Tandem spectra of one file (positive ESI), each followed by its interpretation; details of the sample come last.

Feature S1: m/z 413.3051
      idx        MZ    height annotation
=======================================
        1   55.0548         2   C4H7+
        2   69.0702         3   C5H9+
        3   81.0701         3   C6H9+
        4   83.0855         3  C6H11+
        5   93.0700         3   C7H9+
        6   95.0853         7  C7H11+
        7  105.0698         4   C8H9+
        8  107.0854         6  C8H11+
        9  109.1014         5  C8H13+
       10  119.0855         4  C9H11+
       11  121.0648         3  C8H9O+
       12  121.1011         6
       13  125.0961         4 C8H13O+
       14  131.0856         4 C10H11+
       15  133.1012         5
       16  135.1168         2
       17  139.1116         3 C9H15O+
       18  143.0854         2 C11H11+
       19  145.1010         5 C11H13+
       20  147.1171         4 C11H15+
       21  149.0959         5 C10H13O+
       22  157.1007         4 C12H13+
       23  159.1171         4 C12H15+
       24  161.1327        10 C12H17+
       25  163.1120         4 C11H15O+
       26  167.1064         3 C10H15O2+
       27  171.1163         3 C13H15+
       28  173.1323         4 C13H17+
       29  181.1225         4 C11H17O2+
       30  187.1485         2 C14H19+
       31  213.1634        11 C16H21+
       32  231.1743         9 C16H23O+
       33  269.1908         7 C19H25O+
       34  315.2316         8 C21H31O2+ (C6H10O lost)
       35  395.2948        16 C27H39O2+ (H2O lost)
       36  413.3059       100 precursor
Annotation: Composition C27H41O3+; not identified further. It comes off at 5.9 min.

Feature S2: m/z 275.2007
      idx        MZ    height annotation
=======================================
        1   55.0547         6   C4H7+
        2   67.0545         7   C5H7+
        3   79.0544         5   C6H7+
        4   81.0700        19   C6H9+
        5   85.0649         6  C5H9O+
        6   91.0541         6   C7H7+
        7   93.0699        14   C7H9+
        8   95.0855        25  C7H11+
        9   99.0441         5 C5H7O2+
       10  101.0596         7 C5H9O2+
       11  105.0699        16   C8H9+
       12  107.0855        18  C8H11+
       13  109.1012        16  C8H13+
       14  119.0855        16  C9H11+
       15  121.1011        18
       16  133.1011        26
       17  135.1167        19
       18  145.1012        10 C11H13+
       19  147.1168        29 C11H15+
       20  149.0962         7 C10H13O+
       21  149.1325         5 C11H17+
       22  153.0911         7 C9H13O2+
       23  159.1168        11 C12H15+
       24  161.1325        24 C12H17+
       25  167.1066         7 C10H15O2+
       26  173.1325         6 C13H17+
       27  175.1481         8 C13H19+
       28  179.1065         8 C11H15O2+ (C7H12 lost)
       29  181.1224         5 C11H17O2+ (C7H10 lost)
       30  183.1169         6
       31  193.1223         9 C12H17O2+ (C6H10 lost)
       32  197.1324         5 C15H17+ (C3H10O2 lost)
       33  215.1795        13 C16H23+ (C2H4O2 lost)
       34  239.1796        16 C18H23+ (2 H2O lost)
       35  257.1898        18 C18H25O+ (H2O lost)
       36  275.2005       100 precursor
Annotation: Composition C18H27O2+; not identified further. Likely class: Fatty Acyls. It comes off at 5.8 min.

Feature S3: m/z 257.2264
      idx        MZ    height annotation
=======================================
        1   67.0546         7   C5H7+
        2   69.0704         3   C5H9+
        3   79.0544         2   C6H7+
        4   81.0700        16   C6H9+
        5   83.0856         5  C6H11+
        6   91.0540         4   C7H7+
        7   93.0699         7   C7H9+
        8   95.0855        18  C7H11+
        9  105.0698         8   C8H9+
       10  107.0855         8  C8H11+
       11  109.1012        18  C8H13+
       12  119.0854         6  C9H11+
       13  121.1011        14
       14  123.1168         6  C9H15+
       15  131.0855         3 C10H11+
       16  133.1012        11
       17  135.1167        20
       18  137.1325         2 C10H17+
       19  145.1012         7 C11H13+
       20  147.1168        31 C11H15+
       21  149.1324        14 C11H17+
       22  157.1012         2 C12H13+
       23  159.1172         4 C12H15+ (C7H14 lost)
       24  161.1325        32 C12H17+ (C7H12 lost)
       25  163.1481         4 C12H19+ (C7H10 lost)
       26  171.1172         3 C13H15+ (C6H14 lost)
       27  173.1324         2 C13H17+ (C6H12 lost)
       28  175.1480        17 C13H19+ (C6H10 lost)
       29  183.1169         3
       30  187.1115         2
       31  187.1480         4 C14H19+ (C5H10 lost)
       32  189.1632         3 C14H21+ (C5H8 lost)
       33  197.1325         2
       34  201.1632         8 C15H21+ (C4H8 lost)
       35  239.1794         3
       36  257.2263       100 precursor
Annotation: Composition C19H29+; not identified further. Likely class: Steroids and steroid derivatives. It comes off at 6.2 min.

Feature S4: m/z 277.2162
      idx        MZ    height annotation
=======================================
        1   55.0183         5  C3H3O+
        2   55.0547         9   C4H7+
        3   67.0546        19   C5H7+
        4   69.0702        10   C5H9+
        5   71.0858         8  C5H11+
        6   79.0544        16   C6H7+
        7   81.0700        26   C6H9+
        8   83.0856        10  C6H11+
        9   91.0541        10   C7H7+
       10   93.0699        42   C7H9+
       11   95.0492         5  C6H7O+
       12   95.0855        21  C7H11+
       13   99.0803         6 C6H11O+
       14  105.0700        10   C8H9+
       15  107.0855        29  C8H11+
       16  109.1012        12  C8H13+
       17  111.0803        15 C7H11O+
       18  119.0854        12  C9H11+
       19  121.1011        24
       20  123.1166         6  C9H15+
       21  133.1011        14
       22  135.1167        25
       23  145.1012         5 C11H13+
       24  147.1169        13 C11H15+
       25  149.1324        18 C11H17+
       26  151.1119         6 C10H15O+
       27  161.1324        10 C12H17+
       28  163.1116         6 C11H15O+
       29  163.1480        10 C12H19+
       30  165.1272         5 C11H17O+
       31  171.1170         4
       32  175.1483         6 C13H19+
       33  231.2108         5 C17H27+ (CH2O2 lost)
       34  241.1947         5 C18H25+ (2 H2O lost)
       35  259.2057        10 C18H27O+ (H2O lost)
       36  277.2161       100 precursor
Annotation: Composition C18H29O2+; not identified further. It comes off at 5.7 min.

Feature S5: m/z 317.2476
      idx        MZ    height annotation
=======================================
        1   81.0700        15   C6H9+
        2   85.0649         6  C5H9O+
        3   93.0699        10   C7H9+
        4   95.0855        17  C7H11+
        5   98.9841        25
        6   99.0804         8 C6H11O+
        7  105.0698         7   C8H9+
        8  107.0855        24  C8H11+
        9  109.0284        11 C6H5O2+
       10  109.1012        14  C8H13+
       11  111.0804        17 C7H11O+
       12  119.0855         9  C9H11+
       13  121.1010        12
       14  131.0856         7 C10H11+
       15  133.1012        11
       16  135.1168        14
       17  137.0961        31 C9H13O+
       18  145.1011        11 C11H13+
       19  147.1167        17 C11H15+
       20  149.1325         7 C11H17+
       21  159.1169        16 C12H15+
       22  161.1322        13 C12H17+
       23  171.1165         6 C13H15+
       24  173.1324        15 C13H17+
       25  175.1481         6 C13H19+
       26  185.1320         9 C14H17+
       27  187.1480        20 C14H19+
       28  197.1322         7
       29  199.1482         7 C15H19+
       30  201.1635        14 C15H21+
       31  207.0053         7
       32  211.1481         7
       33  225.1639         7
       34  281.2265        35 C21H29+ (2 H2O lost)
       35  299.2361        30 C21H31O+ (H2O lost)
       36  317.2470       100 precursor
Annotation: C21H33O2+; most likely C21H32O2 as [M+H]+. No structure assigned. Likely class: Steroids and steroid derivatives. It comes off at 6.2 min.
Possible structures for C21H32O2 [M+H]+ (probability): 5beta-pregnan-3,20-dione, CC(=O)C1CCC2C3CCC4CC(=O)CCC4(C)C3CCC12C 0.23; CC1=C2CC(O)CCC2(C)C2CCC3(C)C(=O)C(C)CC3C2C1 0.11; CC1=C2CCC3C(CCC4(C)C3CCC4(C)O)C2(C)CCC1=O 0.05; Aglawone, CC=C1C(=O)CC2C3CCC4CC(O)CCC4(C)C3CCC12C 0.04; CC(=O)C1(C)CCC2C3CCC4CC(O)CCC45C(CC21C)C35 0.04; other 0.53

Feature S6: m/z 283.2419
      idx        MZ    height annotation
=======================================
        1   55.0547         1   C4H7+
        2   67.0546         2   C5H7+
        3   69.0702         1   C5H9+
        4   81.0700         6   C6H9+
        5   83.0856         3  C6H11+
        6   93.0699         3   C7H9+
        7   95.0855         9  C7H11+
        8   97.1011         1  C7H13+
        9  105.0699         5   C8H9+
       10  107.0855         4  C8H11+
       11  109.1012         6  C8H13+
       12  119.0856         7  C9H11+
       13  121.1012         5
       14  123.1168         2  C9H15+
       15  131.0855         3 C10H11+
       16  133.1010         4
       17  135.1168         7
       18  145.1011         6 C11H13+
       19  147.1167         6 C11H15+
       20  149.1325         5 C11H17+
       21  159.1169         8 C12H15+
       22  161.1326         5 C12H17+
       23  163.1480         2 C12H19+
       24  173.1325        11 C13H17+
       25  175.1480         6 C13H19+
       26  185.1326         1 C14H17+ (C7H14 lost)
       27  187.1481         7 C14H19+ (C7H12 lost)
       28  189.1637         6 C14H21+ (C7H10 lost)
       29  199.1481         3 C15H19+ (C6H12 lost)
       30  201.1637        10 C15H21+ (C6H10 lost)
       31  213.1638         4 C16H21+ (C5H10 lost)
       32  215.1799         2 C16H23+ (C5H8 lost)
       33  227.1794         7 C17H23+ (C4H8 lost)
       34  241.1951         1 C18H25+ (C3H6 lost)
       35  255.2107         3 C19H27+ (C2H4 lost)
       36  283.2420       100 precursor
Annotation: Composition C21H31+; not identified further. It comes off at 6.2 min.
Possible structures for C21H34O2 [M+H-2H2O]+ (probability): C=CC1CCC2C3C(O)CC4CC(O)CCC4(C)C3CCC12C 0.16; C=CC1CCC2C3CCC4CC(O)CCC4(C)C3CC(O)C12C 0.09; other 0.75

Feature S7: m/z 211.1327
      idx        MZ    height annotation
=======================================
        1   55.0547        20   C4H7+
        2   57.0340         5  C3H5O+
        3   67.0546        19   C5H7+
        4   69.0338         7  C4H5O+
        5   69.0702        10   C5H9+
        6   71.0495         5  C4H7O+
        7   79.0544        23   C6H7+
        8   81.0336       100  C5H5O+
        9   81.0700        28   C6H9+
       10   83.0492        39  C5H7O+
       11   83.0856        45  C6H11+
       12   91.0542        27   C7H7+
       13   93.0698        16   C7H9+
       14   95.0491        38  C6H7O+
       15   95.0855        11  C7H11+
       16   97.0284         4 C5H5O2+
       17   97.0648         5  C6H9O+
       18   97.1012        11  C7H13+
       19  105.0699        20   C8H9+
       20  107.0491         8  C7H7O+
       21  107.0854        10  C8H11+
       22  109.0647         7  C7H9O+
       23  111.0804        15 C7H11O+
       24  119.0855        18 C9H11+ (C3H8O3 lost)
       25  121.1011         9
       26  123.0802         4
       27  129.0698        13 C10H9+ (C2H10O3 lost)
       28  131.0854        17 C10H11+ (C2H8O3 lost)
       29  133.1011        16
       30  147.0806         4 C10H11O+ (C2H8O2 lost)
       31  147.1168        21 C11H15+ (CH2O2 + H2O lost)
       32  149.0961        10 C10H13O+ (C2H6O2 lost)
       33  157.1012        25 C12H13+ (3 H2O lost)
       34  175.1117        24 C12H15O+ (2 H2O lost)
       35  193.1222        48 C12H17O2+ (H2O lost)
       36  211.1321        18 precursor
Annotation: Composition C12H19O3+; not identified further. It comes off at 6.1 min.

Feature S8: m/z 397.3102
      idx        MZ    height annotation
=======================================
        1   69.0701         9   C5H9+
        2   81.0701        23   C6H9+
        3   83.0856         9  C6H11+
        4   85.0284        23 C4H5O2+
        5   93.0700        13   C7H9+
        6   95.0856        22  C7H11+
        7   97.1013        11  C7H13+
        8  105.0699        13   C8H9+
        9  107.0854        20  C8H11+
       10  109.1013        19  C8H13+
       11  119.0855        15  C9H11+
       12  121.1013        22
       13  131.0857        14 C10H11+
       14  133.1011        45
       15  135.1169        23
       16  145.1012        36 C11H13+
       17  147.1165        20 C11H15+
       18  149.1321         9 C11H17+
       19  157.1006         8 C12H13+
       20  159.1170        24 C12H15+
       21  161.1328        16 C12H17+
       22  171.1163         8 C13H15+
       23  173.1320        10 C13H17+
       24  175.1482         8 C13H19+
       25  185.1324        16 C14H17+
       26  187.1482        11 C14H19+
       27  189.1629         8 C14H21+
       28  199.1480        11 C15H19+
       29  201.1631        10 C15H21+
       30  213.1634        14 C16H21+
       31  215.1792         7 C16H23+
       32  241.1952        12 C18H25+
       33  253.1945         7 C19H25+
       34  255.2102        11 C19H27+
       35  379.3016        11
       36  397.3096       100 precursor
Annotation: Composition C27H41O2+; not identified further. Likely class: Steroids and steroid derivatives. It comes off at 6.2 min.

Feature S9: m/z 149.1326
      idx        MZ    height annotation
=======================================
        1   55.0547         3 C4H7+ (C7H10 lost)
        2   67.0546        17 C5H7+ (C6H10 lost)
        3   69.0702         8 C5H9+ (C6H8 lost)
        4   79.0544        16 C6H7+ (C5H10 lost)
        5   81.0700        42 C6H9+ (C5H8 lost)
        6   83.0857         4 C6H11+ (C5H6 lost)
        7   91.0541         3 C7H7+ (C4H10 lost)
        8   93.0699        45 C7H9+ (C4H8 lost)
        9   95.0493         1
       10   95.0856         6 C7H11+ (C4H6 lost)
       11  105.0701         2
       12  107.0855        42 C8H11+ (C3H6 lost)
       13  121.0285         2
       14  121.1012        18
       15  147.1167         1
       16  149.1326       100 precursor
Annotation: Composition C11H17+; not identified further. It comes off at 5.5 min.

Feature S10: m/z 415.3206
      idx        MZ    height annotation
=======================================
        1   69.0702         3   C5H9+
        2   81.0702         6   C6H9+
        3   93.0698         3   C7H9+
        4   95.0854         6  C7H11+
        5  105.0698         6   C8H9+
        6  107.0855         7  C8H11+
        7  109.1011         5  C8H13+
        8  111.0439         3 C6H7O2+
        9  111.1168         2  C8H15+
       10  113.0961         2 C7H13O+
       11  119.0855        31  C9H11+
       12  121.1010         7
       13  125.0962         3 C8H13O+
       14  131.0856         3 C10H11+
       15  133.1010         6
       16  135.1166         3
       17  139.1119         4 C9H15O+
       18  145.1012         6 C11H13+
       19  147.1168         5 C11H15+
       20  149.0960         2 C10H13O+
       21  159.1170         7 C12H15+
       22  161.1329         3 C12H17+
       23  163.1116         4 C11H15O+
       24  167.1070         6 C10H15O2+
       25  173.1324         3 C13H17+
       26  181.1222         7 C11H17O2+
       27  199.1480         3 C15H19+
       28  213.1638         3 C16H21+
       29  215.1796        37 C16H23+
       30  253.1946         8 C19H25+
       31  271.2062         5 C19H27O+
       32  299.2369         2 C21H31O+
       33  317.2472         3 C21H33O2+ (C6H10O lost)
       34  379.2995         3 C27H39O+ (2 H2O lost)
       35  397.3101        27 C27H41O2+ (H2O lost)
       36  415.3207       100 precursor
Annotation: Composition C27H43O3+; not identified further. It comes off at 5.9 min.
Possible structures for C27H42O3 [M+H]+ (probability): CC1COC23OC4CC5C6CCC7CC(O)CCC7(C)C6CCC5(C)C4C2(C)C3C1 0.05; C=C1C2C(CC3C4CCC5CC(O)CCC5(C)C4CCC32C)OC12CCC(C)CO2 0.05; Pseudodiosgenin, CC1=C(CCC(C)CO)OC2CC3C4CC=C5CC(O)CCC5(C)C4CCC3(C)C12 0.04; other 0.86

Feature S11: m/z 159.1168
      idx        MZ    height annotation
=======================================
        1   67.0545         3 C5H7+ (C7H8 lost)
        2   79.0543         3 C6H7+ (C6H8 lost)
        3   81.0700         3 C6H9+ (C6H6 lost)
        4   91.0542         6 C7H7+ (C5H8 lost)
        5   93.0698         2 C7H9+ (C5H6 lost)
        6  105.0699         7 C8H9+ (C4H6 lost)
        7  117.0698        27 C9H9+ (C3H6 lost)
        8  117.9593         1
        9  119.0855         1
       10  129.0700         1
       11  130.0779         2
       12  131.0855        37 C10H11+ (C2H4 lost)
       13  144.0934         3
       14  157.1010         2
       15  159.1168       100 precursor
Annotation: Composition C12H15+; not identified further. It comes off at 5.6 min.

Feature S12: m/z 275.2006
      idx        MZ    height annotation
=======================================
        1   55.0547         7   C4H7+
        2   67.0546        10   C5H7+
        3   69.0702         7   C5H9+
        4   71.0858        11  C5H11+
        5   79.0543         8   C6H7+
        6   81.0700        11   C6H9+
        7   91.0540        11   C7H7+
        8   93.0699        13   C7H9+
        9   95.0855        14  C7H11+
       10   99.0805         9 C6H11O+
       11  105.0699        14   C8H9+
       12  107.0491        10  C7H7O+
       13  107.0855         8  C8H11+
       14  109.1011         7  C8H13+
       15  117.0701         6   C9H9+
       16  119.0854        12  C9H11+
       17  121.0648         8  C8H9O+
       18  121.1013         7
       19  131.0855         8 C10H11+
       20  133.1010        17
       21  135.1169         5
       22  145.1011        10 C11H13+
       23  147.1167        11 C11H15+
       24  149.0963         6 C10H13O+
       25  159.1167        20 C12H15+
       26  161.0962         9 C11H13O+
       27  161.1328         6 C12H17+
       28  163.1116        13 C11H15O+
       29  173.1325         8 C13H17+
       30  175.1118         7 C12H15O+
       31  177.1273        13 C12H17O+ (C6H10O lost)
       32  187.1118         6 C13H15O+ (C5H12O lost)
       33  201.1267         8 C14H17O+ (C4H10O lost)
       34  229.1954         9 C17H25+ (CH2O2 lost)
       35  257.1901        23 C18H25O+ (H2O lost)
       36  275.2005       100 precursor
Annotation: Composition C18H27O2+; not identified further. Likely class: Fatty Acyls. May be an in-source fragment. It comes off at 6.1 min.

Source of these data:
Source given for the study: environmental samples
Mass spectrometer: Q Exactive
Method: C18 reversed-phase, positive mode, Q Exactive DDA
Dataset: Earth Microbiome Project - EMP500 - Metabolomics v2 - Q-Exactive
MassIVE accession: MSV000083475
